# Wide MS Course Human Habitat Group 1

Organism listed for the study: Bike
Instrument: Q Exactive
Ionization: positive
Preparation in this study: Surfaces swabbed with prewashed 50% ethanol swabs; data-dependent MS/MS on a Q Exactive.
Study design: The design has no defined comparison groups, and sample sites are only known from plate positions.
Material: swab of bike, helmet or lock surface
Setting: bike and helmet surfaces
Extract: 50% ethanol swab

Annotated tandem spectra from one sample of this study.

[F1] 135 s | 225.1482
123.0806  999, 207.1378  863 <C13H19O2+ loss of H2O>, 99.0444  848 <C5H7O2+ loss of C8H14O>, 123.1169  610 <C9H15+ loss of C4H6O3>, 149.0961  566, 85.0289  540 <C4H5O2+ loss of C9H16O>, 127.0754  537 <C7H11O2+ loss of C6H10O>, 109.1015  515 <C8H13+ loss of C5H8O3>, 121.1013  513, 151.1116  502 <C10H15O+ loss of C3H6O2>, 107.0858  494 <C8H11+ loss of C5H10O3>, 209.1532  492, 133.1012  449, 93.0703  426 <C7H9+ loss of C6H12O3>, 125.0961  413, 109.0650  408 <C7H9O+ loss of C6H12O2>, 121.0650  397 <C8H9O+ loss of C5H12O2>, 119.0857  382 <C9H11+ loss of C4H10O3>, 167.0700  359 <C9H11O3+ loss of C4H10>, 139.0752  345 <C8H11O2+ loss of C5H10O>, 95.0860  311 <C7H11+ loss of C6H10O3>, 111.0807  311 <C7H11O+ loss of C6H10O2>, 95.0495  305 <C6H7O+ loss of C7H14O2>, 83.0497  296 <C5H7O+ loss of C8H14O2>, 137.0961  295 <C9H13O+ loss of C4H8O2>, 81.0704  293 <C6H9+ loss of C7H12O3>, 191.1429  278, 105.0702  273 <C8H9+ loss of C5H12O3>
Interpretation: The ion is C13H21O3+.

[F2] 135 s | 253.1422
253.1411  999 <C14H21O4+ (precursor)>, 99.0444  228 <C5H7O2+ loss of C9H14O2>, 111.0806  213 <C7H11O+ loss of C7H10O3>, 109.0650  180 <C7H9O+ loss of C7H12O3>, 95.0496  155 <C6H7O+ loss of C8H14O3>, 149.0980  131, 123.0806  117, 211.0783  116, 125.0598  115 <C7H9O2+ loss of C7H12O2>, 135.0804  114, 235.1360  94, 195.1021  91 <C11H15O3+ loss of C3H6O>, 237.1481  87, 177.0909  86 <C11H13O2+ loss of C3H8O2>, 107.0857  86 <C8H11+ loss of C6H10O4>, 175.1116  85 <C12H15O+ loss of C2H6O3>, 95.0859  83 <C7H11+ loss of C7H10O4>, 97.0652  82 <C6H9O+ loss of C8H12O3>, 133.1011  82, 137.0960  79 <C9H13O+ loss of C5H8O3>, 93.0703  77 <C7H9+ loss of C7H12O4>, 119.0857  76 <C9H11+ loss of C5H10O4>, 81.0705  76 <C6H9+ loss of C8H12O4>, 237.1123  74, 193.1221  73 <C12H17O2+ loss of C2H4O2>, 217.1222  70 <C14H17O2+ loss of 2 H2O>, 147.0802  68 <C10H11O+ loss of C4H10O3>, 153.0909  68
Interpretation: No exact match. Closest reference: artemisinin, CC1CCC2C(C)C(=O)OC3OC4(C)CCC1C32OO4 ([M+H-H2O]+ 265.1434), shifted by -12.0000 (-C). Ion formula C14H21O4+. The formula is firmer than the structure.

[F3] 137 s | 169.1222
123.1169  999 <C9H15+ loss of CH2O2>, 109.1015  938 <C8H13+ loss of C2H4O2>, 81.0704  899 <C6H9+ loss of C4H8O2>, 151.0753  626, 123.0806  530, 107.0858  475 <C8H11+ loss of C2H6O2>, 95.0859  447 <C7H11+ loss of C3H6O2>, 151.1116  439 <C10H15O+ loss of H2O>, 125.0962  434, 109.0651  422 <C7H9O+ loss of C3H8O>, 93.0703  402 <C7H9+ loss of C3H8O2>, 85.0289  352 <C4H5O2+ loss of C6H12>, 111.0444  321 <C6H7O2+ loss of C4H10>, 133.1012  297, 79.0548  279 <C6H7+ loss of C4H10O2>, 111.0807  264 <C7H11O+ loss of C3H6O>, 141.0546  255, 95.0496  250 <C6H7O+ loss of C4H10O>, 143.1067  225 <C8H15O2+ loss of C2H2>, 169.1221  224 <C10H17O2+ (precursor)>, 105.0702  201 <C8H9+ loss of C2H8O2>, 153.0910  190, 125.0598  185 <C7H9O2+ loss of C3H8>, 83.0861  182 <C6H11+ loss of C4H6O2>, 89.0602  175, 99.0445  171 <C5H7O2+ loss of C5H10>, 99.0081  158, 97.0652  152 <C6H9O+ loss of C4H8O>
Interpretation: The ion is C10H17O2+.
